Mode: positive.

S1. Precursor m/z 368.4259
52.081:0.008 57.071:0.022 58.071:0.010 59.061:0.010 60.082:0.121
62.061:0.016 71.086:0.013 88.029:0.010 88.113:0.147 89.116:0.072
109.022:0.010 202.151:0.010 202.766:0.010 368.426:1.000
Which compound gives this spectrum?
Composition C25H54N+; not identified further. Class: Organonitrogen compounds. It comes off at 204 s.
Assigned peaks: 57.071 = C4H9+ | 60.082 = C3H10N+ | 71.086 = C5H11+ | 88.113 = C5H14N+ | 368.426 = C25H54N+ (precursor)
Candidates for C25H54N [M]+, with the chance of each: 14% docosyl(trimethyl)azanium, CCCCCCCCCCCCCCCCCCCCCC[N+](C)(C)C | 5% diethyl-icosyl-methylazanium, CCCCCCCCCCCCCCCCCCCC[N+](C)(CC)CC | 81% none of these

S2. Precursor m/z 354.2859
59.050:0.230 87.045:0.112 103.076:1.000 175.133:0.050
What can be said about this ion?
Ion C17H40NO6+, likely [M+NH4]+ of C17H36O6; structure open. Class: Organooxygen compounds. It comes off at 211 s.
Assigned peaks: 59.050 = C3H7O+ | 87.045 = C4H7O2+ | 103.076 = C5H11O2+ | 175.133 = C9H19O3+
Candidates for C17H36O6 [M+NH4]+, with the chance of each: 42% CCCCOCCOCCOCOCCOCCOCCCC | 58% none of these

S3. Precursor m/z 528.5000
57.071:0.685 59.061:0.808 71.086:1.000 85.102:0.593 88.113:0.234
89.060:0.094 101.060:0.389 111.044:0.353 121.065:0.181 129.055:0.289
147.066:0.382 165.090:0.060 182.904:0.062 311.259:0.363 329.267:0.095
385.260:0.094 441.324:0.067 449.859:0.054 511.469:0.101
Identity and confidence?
Composition C32H66NO4+; not identified further. Class: Fatty Acyls. It comes off at 182 s.
Assigned peaks: 57.071 = C4H9+ | 71.086 = C5H11+ | 85.102 = C6H13+ | 101.060 = C5H9O2+ | 111.044 = C6H7O2+ | 121.065 = C8H9O+ | 129.055 = C6H9O3+ | 147.066 = C6H11O4+

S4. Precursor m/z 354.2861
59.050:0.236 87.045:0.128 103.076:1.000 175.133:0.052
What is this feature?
Ion C17H40NO6+, likely [M+NH4]+ of C17H36O6; structure open. Class: Organooxygen compounds. It comes off at 221 s.
Assigned peaks: 59.050 = C3H7O+ | 87.045 = C4H7O2+ | 103.076 = C5H11O2+ | 175.133 = C9H19O3+
Candidates for C17H36O6 [M+NH4]+, with the chance of each: 42% CCCCOCCOCCOCOCCOCCOCCCC | 58% none of these

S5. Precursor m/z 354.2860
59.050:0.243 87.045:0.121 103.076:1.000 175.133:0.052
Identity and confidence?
Ion C17H40NO6+, likely [M+NH4]+ of C17H36O6; structure open. Class: Organooxygen compounds. It comes off at 175 s.
Assigned peaks: 59.050 = C3H7O+ | 87.045 = C4H7O2+ | 103.076 = C5H11O2+ | 175.133 = C9H19O3+
Candidates for C17H36O6 [M+NH4]+, with the chance of each: 42% CCCCOCCOCCOCOCCOCCOCCCC | 58% none of these

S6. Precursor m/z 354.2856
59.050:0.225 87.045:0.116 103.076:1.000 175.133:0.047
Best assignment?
Ion C17H40NO6+, likely [M+NH4]+ of C17H36O6; structure open. Class: Organooxygen compounds. It comes off at 193 s.
Assigned peaks: 59.050 = C3H7O+ | 87.045 = C4H7O2+ | 103.076 = C5H11O2+ | 175.133 = C9H19O3+
Candidates for C17H36O6 [M+NH4]+, with the chance of each: 42% CCCCOCCOCCOCOCCOCCOCCCC | 58% none of these

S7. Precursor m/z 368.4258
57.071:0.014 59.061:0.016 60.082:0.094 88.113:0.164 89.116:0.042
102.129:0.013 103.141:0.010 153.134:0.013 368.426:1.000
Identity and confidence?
Composition C25H54N+; not identified further. Class: Organonitrogen compounds. It comes off at 194 s.
Assigned peaks: 57.071 = C4H9+ | 60.082 = C3H10N+ | 88.113 = C5H14N+ | 102.129 = C6H16N+ | 368.426 = C25H54N+ (precursor)
Candidates for C25H54N [M]+, with the chance of each: 14% docosyl(trimethyl)azanium, CCCCCCCCCCCCCCCCCCCCCC[N+](C)(C)C | 5% diethyl-icosyl-methylazanium, CCCCCCCCCCCCCCCCCCCC[N+](C)(CC)CC | 81% none of these

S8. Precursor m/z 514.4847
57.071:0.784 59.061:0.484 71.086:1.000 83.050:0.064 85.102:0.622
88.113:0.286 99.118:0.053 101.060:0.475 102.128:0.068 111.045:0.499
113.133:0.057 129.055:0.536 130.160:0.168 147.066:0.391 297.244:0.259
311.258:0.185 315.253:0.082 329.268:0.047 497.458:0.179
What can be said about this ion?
Composition C31H64NO4+; not identified further. Class: Fatty Acyls. It comes off at 175 s.
Assigned peaks: 57.071 = C4H9+ | 71.086 = C5H11+ | 83.050 = C5H7O+ | 85.102 = C6H13+ | 99.118 = C7H15+ | 101.060 = C5H9O2+ | 111.045 = C6H7O2+ | 113.133 = C8H17+ | 129.055 = C6H9O3+ | 147.066 = C6H11O4+ | 497.458 = C31H61O4+

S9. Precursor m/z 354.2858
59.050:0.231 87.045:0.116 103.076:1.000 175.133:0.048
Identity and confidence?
Ion C17H40NO6+, likely [M+NH4]+ of C17H36O6; structure open. Class: Organooxygen compounds. It comes off at 184 s.
Assigned peaks: 59.050 = C3H7O+ | 87.045 = C4H7O2+ | 103.076 = C5H11O2+ | 175.133 = C9H19O3+
Candidates for C17H36O6 [M+NH4]+, with the chance of each: 42% CCCCOCCOCCOCOCCOCCOCCCC | 58% none of these

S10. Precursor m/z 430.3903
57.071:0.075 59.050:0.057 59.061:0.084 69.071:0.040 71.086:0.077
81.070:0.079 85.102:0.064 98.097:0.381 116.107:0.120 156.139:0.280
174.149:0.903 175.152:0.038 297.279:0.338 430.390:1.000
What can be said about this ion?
Ion C25H52NO4+, likely [M+H]+ of C25H51NO4; structure open. Class: Fatty Acyls. It comes off at 204 s.
Assigned peaks: 57.071 = C4H9+ | 59.050 = C3H7O+ | 69.071 = C5H9+ | 71.086 = C5H11+ | 81.070 = C6H9+ | 85.102 = C6H13+ | 98.097 = C6H12N+ | 116.107 = C6H14NO+ | 156.139 = C9H18NO+ | 174.149 = C9H20NO2+ | 297.279 = C19H37O2+ | 430.390 = C25H52NO4+ (precursor)
Candidates for C25H51NO4 [M+H]+, with the chance of each: 19% CCCCCCCCCCCCCCCC(=O)OC(C)CN(CC(C)O)CC(C)O (in silico) | 81% none of these

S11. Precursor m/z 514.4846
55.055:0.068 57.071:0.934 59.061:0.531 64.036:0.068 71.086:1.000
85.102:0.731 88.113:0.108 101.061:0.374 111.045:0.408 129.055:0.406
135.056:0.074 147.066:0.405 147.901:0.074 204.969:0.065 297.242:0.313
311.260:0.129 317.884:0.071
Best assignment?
Ion C31H64NO4+, likely [M+NH4]+ of C31H60O4; structure open. Class: Fatty Acyls. It comes off at 196 s.
Assigned peaks: 55.055 = C4H7+ | 57.071 = C4H9+ | 71.086 = C5H11+ | 85.102 = C6H13+ | 101.061 = C5H9O2+ | 111.045 = C6H7O2+ | 129.055 = C6H9O3+ | 147.066 = C6H11O4+
Candidates for C31H60O4 [M+NH4]+, with the chance of each: 11% 1-O-dodecyl 6-O-tridecyl hexanedioate, CCCCCCCCCCCCCOC(=O)CCCCC(=O)OCCCCCCCCCCCC | 4% CC(C)CCCCCCCCCCOC(=O)CCCCC(=O)OCCCCCCCCCC(C)C (in silico) | 85% none of these

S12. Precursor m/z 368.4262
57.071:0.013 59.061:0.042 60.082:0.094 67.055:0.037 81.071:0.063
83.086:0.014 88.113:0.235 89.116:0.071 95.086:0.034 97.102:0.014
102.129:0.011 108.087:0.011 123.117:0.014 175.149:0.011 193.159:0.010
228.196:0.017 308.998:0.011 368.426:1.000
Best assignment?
Composition C25H54N+; not identified further. Class: Organonitrogen compounds. It comes off at 176 s.
Assigned peaks: 57.071 = C4H9+ | 60.082 = C3H10N+ | 83.086 = C6H11+ | 88.113 = C5H14N+ | 97.102 = C7H13+ | 102.129 = C6H16N+ | 368.426 = C25H54N+ (precursor)
Candidates for C25H54N [M]+, with the chance of each: 14% docosyl(trimethyl)azanium, CCCCCCCCCCCCCCCCCCCCCC[N+](C)(C)C | 5% diethyl-icosyl-methylazanium, CCCCCCCCCCCCCCCCCCCC[N+](C)(CC)CC | 81% none of these

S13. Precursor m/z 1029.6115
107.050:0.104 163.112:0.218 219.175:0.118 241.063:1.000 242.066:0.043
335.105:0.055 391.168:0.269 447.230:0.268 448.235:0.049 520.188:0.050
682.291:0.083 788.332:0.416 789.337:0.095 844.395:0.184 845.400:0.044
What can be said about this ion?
Unknown. It comes off at 218 s.

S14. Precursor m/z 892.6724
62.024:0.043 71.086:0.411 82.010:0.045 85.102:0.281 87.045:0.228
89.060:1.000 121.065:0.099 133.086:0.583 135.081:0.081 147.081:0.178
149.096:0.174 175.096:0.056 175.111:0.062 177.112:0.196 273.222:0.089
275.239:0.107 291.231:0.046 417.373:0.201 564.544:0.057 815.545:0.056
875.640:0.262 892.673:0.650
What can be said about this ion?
Ion C48H94NO13+, likely [M+NH4]+ of C48H90O13; structure open. It comes off at 233 s.
Assigned peaks: 71.086 = C5H11+ | 85.102 = C6H13+ | 87.045 = C4H7O2+ | 121.065 = C8H9O+ | 135.081 = C9H11O+ | 147.081 = C10H11O+ | 149.096 = C10H13O+ | 273.222 = C19H29O+ | 275.239 = C19H31O+ | 892.673 = C48H94NO13+ (precursor)

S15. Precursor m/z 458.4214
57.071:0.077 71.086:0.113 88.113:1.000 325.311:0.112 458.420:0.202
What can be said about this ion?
Ion formula probably C27H56NO4+. This ion alone may not settle the call. It comes off at 232 s.
Assigned peaks: 57.071 = C4H9+ | 71.086 = C5H11+ | 325.311 = C21H41O2+ | 458.420 = C27H56NO4+ (precursor)

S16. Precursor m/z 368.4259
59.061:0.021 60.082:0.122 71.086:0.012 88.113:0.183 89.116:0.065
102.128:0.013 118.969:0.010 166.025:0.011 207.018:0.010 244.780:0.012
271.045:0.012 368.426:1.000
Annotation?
Composition C25H54N+; not identified further. Class: Organonitrogen compounds. It comes off at 185 s.
Assigned peaks: 60.082 = C3H10N+ | 71.086 = C5H11+ | 88.113 = C5H14N+ | 102.128 = C6H16N+ | 368.426 = C25H54N+ (precursor)
Candidates for C25H54N [M]+, with the chance of each: 14% docosyl(trimethyl)azanium, CCCCCCCCCCCCCCCCCCCCCC[N+](C)(C)C | 5% diethyl-icosyl-methylazanium, CCCCCCCCCCCCCCCCCCCC[N+](C)(CC)CC | 81% none of these

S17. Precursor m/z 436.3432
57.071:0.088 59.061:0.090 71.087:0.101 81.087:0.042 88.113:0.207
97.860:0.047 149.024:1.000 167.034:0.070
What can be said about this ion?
Composition C26H46NO4+; not identified further. Class: Benzene and substituted derivatives. It comes off at 202 s.
Assigned peaks: 57.071 = C4H9+ | 71.087 = C5H11+ | 149.024 = C8H5O3+ | 167.034 = C8H7O4+

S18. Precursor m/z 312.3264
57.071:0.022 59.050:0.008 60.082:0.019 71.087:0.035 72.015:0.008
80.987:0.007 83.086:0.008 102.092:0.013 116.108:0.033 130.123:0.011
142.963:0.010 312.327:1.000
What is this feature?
Ion C20H42NO+, likely [M+H]+ of C20H41NO; structure open. Class: Fatty Acyls. It comes off at 241 s.
Assigned peaks: 57.071 = C4H9+ | 59.050 = C3H7O+ | 60.082 = C3H10N+ | 71.087 = C5H11+ | 83.086 = C6H11+ | 102.092 = C5H12NO+ | 116.108 = C6H14NO+ | 130.123 = C7H16NO+ | 312.327 = C20H42NO+ (precursor)
Candidates for C20H41NO [M+H]+, with the chance of each: 18% N,N-dimethyloctadecanamide, CCCCCCCCCCCCCCCCCC(=O)N(C)C | 4% N-propylheptadecanamide, CCCCCCCCCCCCCCCCC(=O)NCCC | 78% none of these

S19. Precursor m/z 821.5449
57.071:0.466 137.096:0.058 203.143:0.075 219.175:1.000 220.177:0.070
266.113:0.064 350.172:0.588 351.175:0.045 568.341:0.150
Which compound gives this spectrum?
No annotation. It comes off at 223 s.

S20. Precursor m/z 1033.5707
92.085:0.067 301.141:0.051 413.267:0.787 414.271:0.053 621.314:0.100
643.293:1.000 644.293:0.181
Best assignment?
Unknown. It comes off at 233 s.

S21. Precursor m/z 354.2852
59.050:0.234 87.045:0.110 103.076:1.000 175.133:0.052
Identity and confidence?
Ion C17H40NO6+, likely [M+NH4]+ of C17H36O6; structure open. Class: Organooxygen compounds. It comes off at 238 s.
Assigned peaks: 59.050 = C3H7O+ | 87.045 = C4H7O2+ | 103.076 = C5H11O2+ | 175.133 = C9H19O3+
Candidates for C17H36O6 [M+NH4]+, with the chance of each: 42% CCCCOCCOCCOCOCCOCCOCCCC | 58% none of these

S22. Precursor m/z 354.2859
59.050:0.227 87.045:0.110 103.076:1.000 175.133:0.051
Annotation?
Ion C17H40NO6+, likely [M+NH4]+ of C17H36O6; structure open. Class: Organooxygen compounds. It comes off at 203 s.
Assigned peaks: 59.050 = C3H7O+ | 87.045 = C4H7O2+ | 103.076 = C5H11O2+ | 175.133 = C9H19O3+
Candidates for C17H36O6 [M+NH4]+, with the chance of each: 42% CCCCOCCOCCOCOCCOCCOCCCC | 58% none of these

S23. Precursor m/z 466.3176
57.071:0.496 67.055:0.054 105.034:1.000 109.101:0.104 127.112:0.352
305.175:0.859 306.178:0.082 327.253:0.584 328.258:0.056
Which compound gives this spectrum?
Ion C26H44NO6+, likely [M+NH4]+ of C26H40O6; structure open. Class: Benzene and substituted derivatives. It comes off at 195 s.
Assigned peaks: 57.071 = C4H9+ | 67.055 = C5H7+ | 105.034 = C7H5O+ | 109.101 = C8H13+ | 127.112 = C8H15O+ | 305.175 = C18H25O4+
Candidates for C26H40O6 [M+NH4]+, with the chance of each: 49% 2,3-di(octanoyloxy)propyl benzoate, CCCCCCCC(=O)OCC(COC(=O)c1ccccc1)OC(=O)CCCCCCC | 4% CCCCCCCC(=O)OCC(COC(=O)CCCCCCC)OC(=O)c1ccccc1 (in silico) | 47% none of these

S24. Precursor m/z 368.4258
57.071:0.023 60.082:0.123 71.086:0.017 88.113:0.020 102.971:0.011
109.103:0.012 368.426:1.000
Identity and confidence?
Composition C25H54N+; not identified further. Class: Organonitrogen compounds. It comes off at 236 s.
Assigned peaks: 57.071 = C4H9+ | 60.082 = C3H10N+ | 71.086 = C5H11+ | 88.113 = C5H14N+ | 368.426 = C25H54N+ (precursor)

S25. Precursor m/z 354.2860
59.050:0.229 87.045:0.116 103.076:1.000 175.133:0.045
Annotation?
Ion C17H40NO6+, likely [M+NH4]+ of C17H36O6; structure open. Class: Organooxygen compounds. It comes off at 230 s.
Assigned peaks: 59.050 = C3H7O+ | 87.045 = C4H7O2+ | 103.076 = C5H11O2+ | 175.133 = C9H19O3+
Candidates for C17H36O6 [M+NH4]+, with the chance of each: 42% CCCCOCCOCCOCOCCOCCOCCCC | 58% none of these

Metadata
Sample origin: Homo sapiens
Extract: chloroform/methanol (2:1)
Material: plasma
Method: positive mode (ESI+)
Study: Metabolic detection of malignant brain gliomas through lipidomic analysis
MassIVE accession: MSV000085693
